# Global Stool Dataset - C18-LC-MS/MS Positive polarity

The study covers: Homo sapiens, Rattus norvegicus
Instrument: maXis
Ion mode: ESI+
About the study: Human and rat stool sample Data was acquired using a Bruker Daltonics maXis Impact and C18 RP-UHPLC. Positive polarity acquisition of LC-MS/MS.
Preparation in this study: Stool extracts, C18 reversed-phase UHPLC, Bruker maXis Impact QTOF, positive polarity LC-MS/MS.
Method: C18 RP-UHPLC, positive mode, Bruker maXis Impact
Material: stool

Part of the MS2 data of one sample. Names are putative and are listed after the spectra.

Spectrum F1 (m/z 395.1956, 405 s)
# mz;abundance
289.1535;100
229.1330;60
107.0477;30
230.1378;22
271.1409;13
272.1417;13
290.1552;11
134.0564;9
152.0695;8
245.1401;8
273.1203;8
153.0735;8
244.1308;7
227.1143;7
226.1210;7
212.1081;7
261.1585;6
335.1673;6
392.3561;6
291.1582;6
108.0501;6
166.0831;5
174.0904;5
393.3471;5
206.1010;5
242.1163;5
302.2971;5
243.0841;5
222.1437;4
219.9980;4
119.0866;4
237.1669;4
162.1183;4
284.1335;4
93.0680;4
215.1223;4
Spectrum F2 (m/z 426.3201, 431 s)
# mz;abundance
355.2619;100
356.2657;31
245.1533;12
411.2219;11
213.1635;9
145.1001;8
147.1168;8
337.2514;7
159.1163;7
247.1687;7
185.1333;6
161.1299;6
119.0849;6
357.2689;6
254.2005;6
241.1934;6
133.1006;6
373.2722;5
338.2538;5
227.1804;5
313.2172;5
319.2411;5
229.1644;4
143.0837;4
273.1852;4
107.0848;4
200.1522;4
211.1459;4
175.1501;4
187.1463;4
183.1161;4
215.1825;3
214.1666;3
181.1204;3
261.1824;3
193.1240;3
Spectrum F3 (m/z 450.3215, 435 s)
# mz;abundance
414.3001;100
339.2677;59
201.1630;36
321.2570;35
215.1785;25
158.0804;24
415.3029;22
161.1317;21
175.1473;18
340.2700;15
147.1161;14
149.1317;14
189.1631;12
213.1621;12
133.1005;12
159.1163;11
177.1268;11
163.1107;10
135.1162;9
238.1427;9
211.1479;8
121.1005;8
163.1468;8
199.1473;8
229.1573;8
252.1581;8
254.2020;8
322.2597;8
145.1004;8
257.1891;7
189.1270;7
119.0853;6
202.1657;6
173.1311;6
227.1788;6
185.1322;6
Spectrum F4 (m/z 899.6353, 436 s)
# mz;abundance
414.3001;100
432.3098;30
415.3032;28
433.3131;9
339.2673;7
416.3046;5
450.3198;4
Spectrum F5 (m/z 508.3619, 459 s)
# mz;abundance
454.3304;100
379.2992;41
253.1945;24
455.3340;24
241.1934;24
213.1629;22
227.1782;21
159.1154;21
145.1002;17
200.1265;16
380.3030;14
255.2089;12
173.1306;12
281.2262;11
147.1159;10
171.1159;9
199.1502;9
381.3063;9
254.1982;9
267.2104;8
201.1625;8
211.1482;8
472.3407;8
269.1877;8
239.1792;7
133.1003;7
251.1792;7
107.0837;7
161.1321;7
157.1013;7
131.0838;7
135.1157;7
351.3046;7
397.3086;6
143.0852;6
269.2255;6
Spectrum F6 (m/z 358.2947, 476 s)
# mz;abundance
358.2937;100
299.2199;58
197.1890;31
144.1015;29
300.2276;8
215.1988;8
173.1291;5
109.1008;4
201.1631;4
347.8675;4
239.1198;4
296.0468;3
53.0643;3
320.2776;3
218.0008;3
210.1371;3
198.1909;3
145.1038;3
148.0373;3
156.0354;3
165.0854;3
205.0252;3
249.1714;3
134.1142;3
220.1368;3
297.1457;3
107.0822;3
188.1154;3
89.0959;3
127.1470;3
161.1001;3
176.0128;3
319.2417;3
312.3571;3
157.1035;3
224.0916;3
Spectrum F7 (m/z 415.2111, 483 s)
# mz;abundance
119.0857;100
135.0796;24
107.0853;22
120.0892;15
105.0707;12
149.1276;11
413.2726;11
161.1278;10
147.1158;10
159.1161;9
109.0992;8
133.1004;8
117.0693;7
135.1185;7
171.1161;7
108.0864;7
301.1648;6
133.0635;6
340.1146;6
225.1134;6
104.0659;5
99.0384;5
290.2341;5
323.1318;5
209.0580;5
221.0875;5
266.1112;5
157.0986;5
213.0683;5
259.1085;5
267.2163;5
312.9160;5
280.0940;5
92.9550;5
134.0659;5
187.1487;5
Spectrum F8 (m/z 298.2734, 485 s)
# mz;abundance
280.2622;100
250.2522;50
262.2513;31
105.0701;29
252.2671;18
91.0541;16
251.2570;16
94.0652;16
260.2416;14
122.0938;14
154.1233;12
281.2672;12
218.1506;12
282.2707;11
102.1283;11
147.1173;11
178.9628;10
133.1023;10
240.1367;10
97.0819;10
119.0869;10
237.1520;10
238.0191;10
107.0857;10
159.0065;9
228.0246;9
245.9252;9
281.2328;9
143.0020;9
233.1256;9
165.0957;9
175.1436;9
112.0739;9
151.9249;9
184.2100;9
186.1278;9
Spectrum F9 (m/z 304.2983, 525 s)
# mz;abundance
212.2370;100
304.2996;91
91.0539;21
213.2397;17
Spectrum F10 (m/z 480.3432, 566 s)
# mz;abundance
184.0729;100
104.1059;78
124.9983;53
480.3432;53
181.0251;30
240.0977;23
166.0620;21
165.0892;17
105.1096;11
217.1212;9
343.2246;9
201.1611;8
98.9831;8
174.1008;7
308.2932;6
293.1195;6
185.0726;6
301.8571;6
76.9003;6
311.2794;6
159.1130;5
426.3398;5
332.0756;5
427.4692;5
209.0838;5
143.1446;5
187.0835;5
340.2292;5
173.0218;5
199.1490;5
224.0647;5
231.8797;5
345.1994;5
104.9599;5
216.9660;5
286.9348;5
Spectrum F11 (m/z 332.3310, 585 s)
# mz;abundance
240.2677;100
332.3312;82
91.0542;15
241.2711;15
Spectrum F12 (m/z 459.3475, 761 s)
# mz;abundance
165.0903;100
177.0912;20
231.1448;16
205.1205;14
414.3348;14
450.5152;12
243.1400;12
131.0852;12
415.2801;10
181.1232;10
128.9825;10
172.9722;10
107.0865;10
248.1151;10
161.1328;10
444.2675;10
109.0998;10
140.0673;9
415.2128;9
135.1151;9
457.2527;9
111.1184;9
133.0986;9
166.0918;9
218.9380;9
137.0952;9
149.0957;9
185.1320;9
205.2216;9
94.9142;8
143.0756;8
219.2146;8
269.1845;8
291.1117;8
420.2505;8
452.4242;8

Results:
F1 (395.1956): Ion C23H27N2O4+, likely [M+H]+ of C23H26N2O4; structure open.
Peaks: 107.0477 = C7H7O+; 152.0695 = C8H10NO2+; 174.0904 = C11H12NO+; 226.1210 = C15H16NO+; 229.1330 = C14H17N2O+; 242.1163 = C15H16NO2+; 261.1585 = C15H21N2O2+; 272.1417 = C20H18N+; 289.1535 = C16H21N2O3+
F2 (426.3201): Composition C24H44NO5+; not identified further. This ion alone may not settle the call.
Peaks: 119.0849 = C9H11+; 133.1006 = C10H13+; 145.1001 = C11H13+; 147.1168 = C11H15+; 159.1163 = C12H15+; 213.1635 = C16H21+; 337.2514 = C24H33O+ (loss of H11NO4); 355.2619 = C24H35O2+ (loss of H9NO3); 373.2722 = C24H37O3+ (loss of 2 H2O + NH3)
F3 (450.3215): Composition C26H44NO5+; not identified further. Class: Steroids and steroid derivatives. Possibly formed in the source.
Peaks: 119.0853 = C9H11+; 121.1005 = C9H13+; 133.1005 = C10H13+; 135.1162 = C10H15+; 145.1004 = C11H13+; 147.1161 = C11H15+; 149.1317 = C11H17+; 158.0804 = C7H12NO3+; 159.1163 = C12H15+; 161.1317 = C12H17+; 163.1107 = C11H15O+; 163.1468 = C12H19+; 173.1311 = C13H17+; 175.1473 = C13H19+; 177.1268 = C12H17O+; 185.1322 = C14H17+; 189.1270 = C13H17O+; 189.1631 = C14H21+; 199.1473 = C15H19+; 201.1630 = C15H21+; 211.1479 = C16H19+; 213.1621 = C16H21+; 215.1785 = C16H23+; 227.1788 = C17H23+; 229.1573 = C16H21O+; 238.1427 = C13H20NO3+; 252.1581 = C14H22NO3+; 257.1891 = C18H25O+; 321.2570 = C24H33+; 339.2677 = C24H35O+; 414.3001 = C26H40NO3+ (loss of 2 H2O)
F4 (899.6353): Composition C52H87N2O10+; not identified further. Class: Steroids and steroid derivatives.
Peaks: 339.2673 = C24H35O+; 414.3001 = C26H40NO3+; 432.3098 = C26H42NO4+; 450.3198 = C26H44NO5+
F5 (508.3619): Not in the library, but it fragments like Anhydroscymnol (CC(CCC1OCC1CO)C1CCC2C3C(O)CC4CC(O)CCC4(C)C3CC(O)C12C) offset by +57.0215 = +C2H3NO. Formula C29H49NO6, [M+H]+. The formula is firmer than the structure.
Peaks: 133.1003 = C10H13+; 143.0852 = C11H11+; 145.1002 = C11H13+; 147.1159 = C11H15+; 157.1013 = C12H13+; 159.1154 = C12H15+; 161.1321 = C12H17+; 171.1159 = C13H15+; 201.1625 = C15H21+; 213.1629 = C16H21+; 227.1782 = C17H23+; 239.1792 = C18H23+; 251.1792 = C19H23+; 253.1945 = C19H25+; 255.2089 = C19H27+; 267.2104 = C20H27+; 379.2992 = C27H39O+; 397.3086 = C27H41O2+; 454.3304 = C29H44NO3+ (loss of 3 H2O); 472.3407 = C29H46NO4+ (loss of 2 H2O)
F6 (358.2947): Composition C20H40NO4+; not identified further. Class: Fatty Acyls. Confidence 0.97.
Peaks: 89.0959 = C5H13O+; 109.1008 = C8H13+; 127.1470 = C9H19+; 144.1015 = C7H14NO2+; 197.1890 = C13H25O+; 215.1988 = C13H27O2+; 299.2199 = C17H31O4+ (loss of C3H9N); 320.2776 = C17H38NO4+ (loss of C3H2); 358.2937 = precursor
F7 (415.2111): Composition C24H31O6+; not identified further.
Possible structures for C24H32O7 [M+H-H2O]+ (probability): COCC(Cc1ccc(OC)c(OC)c1)C(COC)Cc1cc(OC)c2c(c1)OCO2: 0.15; something else: 0.85
Peaks: 107.0853 = C8H11+; 117.0693 = C9H9+; 119.0857 = C9H11+; 133.0635 = C9H9O+; 133.1004 = C10H13+; 135.0796 = C9H11O+; 147.1158 = C11H15+; 159.1161 = C12H15+; 171.1161 = C13H15+; 209.0580 = C14H9O2+; 213.0683 = C17H9+
F8 (298.2734): Composition C18H36NO2+; not identified further.
Peaks: 91.0541 = C7H7+; 94.0652 = C6H8N+; 105.0701 = C8H9+; 107.0857 = C8H11+; 250.2522 = C17H32N+ (loss of CH4O2); 252.2671 = C17H34N+ (loss of CH2O2); 262.2513 = C18H32N+ (loss of 2 H2O); 280.2622 = C18H34NO+ (loss of H2O)
F9 (304.2983): [M]+ of C21H38N: Benzododecinium, CCCCCCCCCCCC[N+](C)(C)Cc1ccccc1, or an isomer much like it. Class: Benzene and substituted derivatives.
Possible structures for C21H38N [M]+ (probability): Benzododecinium, CCCCCCCCCCCC[N+](C)(C)Cc1ccccc1: 0.97; something else: 0.03
Peaks: 91.0539 = C7H7+; 212.2370 = C14H30N+ (loss of C7H8); 304.2996 = precursor
F10 (480.3432): Ion C24H51NO6P+, likely [M+H]+ of C24H50NO6P; structure open. Class: Glycerophospholipids. Confidence 0.94.
Peaks: 98.9831 = H4O4P+; 104.1059 = C5H14NO+; 124.9983 = C2H6O4P+; 166.0620 = C5H13NO3P+; 181.0251 = C5H10O5P+; 184.0729 = C5H15NO4P+; 217.1212 = C14H17O2+; 240.0977 = C8H19NO5P+; 308.2932 = C20H38NO+; 480.3432 = precursor
F11 (332.3310): [M]+ of C23H42N: Benzyl-dimethyl-tetradecylammonium, CCCCCCCCCCCCCC[N+](C)(C)Cc1ccccc1, or an isomer much like it. Class: Benzene and substituted derivatives. Confidence 0.97.
Possible structures for C23H42N [M]+ (probability): Benzyl-dimethyl-tetradecylammonium, CCCCCCCCCCCCCC[N+](C)(C)Cc1ccccc1: 0.97; something else: 0.03
Peaks: 91.0542 = C7H7+; 240.2677 = C16H34N+ (loss of C7H8); 332.3312 = precursor
F12 (459.3475): Composition C29H47O4+; not identified further. Class: Prenol lipids. Confidence 0.96.
Peaks: 109.0998 = C8H13+; 131.0852 = C10H11+; 137.0952 = C9H13O+; 149.0957 = C10H13O+; 165.0903 = C10H13O2+; 185.1320 = C14H17+; 205.1205 = C13H17O2+
